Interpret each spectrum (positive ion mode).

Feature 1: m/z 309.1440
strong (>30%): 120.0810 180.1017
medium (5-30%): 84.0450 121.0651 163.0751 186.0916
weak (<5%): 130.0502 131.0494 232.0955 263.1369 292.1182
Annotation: C15H21N2O5+; most likely C15H20N2O5 as [M+H]+. No structure assigned. Confidence 1.00. RT 6.8 min.
Fragment ions: 292.1182 C15H18NO5+ loss of NH3; 186.0916 C12H12NO+ loss of C3H9NO4; 180.1017 C10H14NO2+ loss of C5H7NO3; 163.0751 C10H11O2+ loss of C5H10N2O3; 130.0502 C5H8NO3+ loss of C10H13NO2; 121.0651 C8H9O+ loss of C7H12N2O4; 120.0810 C8H10N+ loss of C7H11NO5; 84.0450 C4H6NO+
Chance of each structure for C15H20N2O5 [M+H]+: COC(=O)C(Cc1ccccc1)NC(=O)CCC(N)C(=O)O (in silico) 0.23; none of these 0.77

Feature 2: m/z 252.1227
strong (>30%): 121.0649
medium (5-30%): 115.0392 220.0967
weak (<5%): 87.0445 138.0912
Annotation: C13H18NO4+; most likely C13H17NO4 as [M+H]+. No structure assigned. Confidence 0.99. RT 6.8 min.
Fragment ions: 220.0967 C12H14NO3+ loss of CH4O; 121.0649 C8H9O+ loss of C5H9NO3; 115.0392 C5H7O3+ loss of C8H11NO
Chance of each structure for C13H17NO4 [M+H]+: methyl 4-[2-(4-hydroxyphenyl)ethylamino]-4-oxobutanoate, COC(=O)CCC(=O)NCCc1ccc(O)cc1 (in silico) 0.16; none of these 0.84

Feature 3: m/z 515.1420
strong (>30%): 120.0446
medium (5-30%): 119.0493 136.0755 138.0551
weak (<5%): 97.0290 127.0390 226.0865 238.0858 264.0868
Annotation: Precursor ion composition C21H20FN8O7+; no structure assigned. RT 6.8 min.
Fragment ions: 138.0551 C7H8NO2+; 127.0390 C6H7O3+; 120.0446 C7H6NO+; 119.0493 C8H7O+

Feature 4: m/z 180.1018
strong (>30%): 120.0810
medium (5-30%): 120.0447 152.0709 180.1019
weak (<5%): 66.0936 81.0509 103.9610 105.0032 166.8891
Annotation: C10H14NO2+; most likely C10H13NO2 as [M+H]+. No structure assigned. Confidence 0.99. RT 6.9 min.
Fragment ions: 180.1019 precursor; 152.0709 C8H10NO2+ loss of C2H4; 120.0810 C8H10N+ loss of C2H4O2; 120.0447 C7H6NO+ loss of C3H8O
Chance of each structure for C10H13NO2 [M+H]+: Methyl l-phenylalaninate, COC(=O)C(N)Cc1ccccc1 0.16; none of these 0.84

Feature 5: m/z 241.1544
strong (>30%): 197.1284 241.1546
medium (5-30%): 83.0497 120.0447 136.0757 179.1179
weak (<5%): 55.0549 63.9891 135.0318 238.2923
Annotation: The ion is C12H21N2O3+. Confidence 0.95. RT 6.9 min.
Fragment ions: 241.1546 precursor; 197.1284 C10H17N2O2+ loss of C2H4O; 179.1179 C10H15N2O+ loss of C2H6O2; 136.0757 C8H10NO+ loss of C4H11NO2; 120.0447 C7H6NO+ loss of C5H15NO2; 83.0497 C5H7O+ loss of C7H14N2O2; 55.0549 C4H7+ loss of C8H14N2O3

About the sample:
Organism: Caenorhabditis elegans
MS platform: Q Exactive HF
Method: MS2 acquisition: top5
Material: worm body (endo-metabolome)
Genotype: wild type (N2)
Study: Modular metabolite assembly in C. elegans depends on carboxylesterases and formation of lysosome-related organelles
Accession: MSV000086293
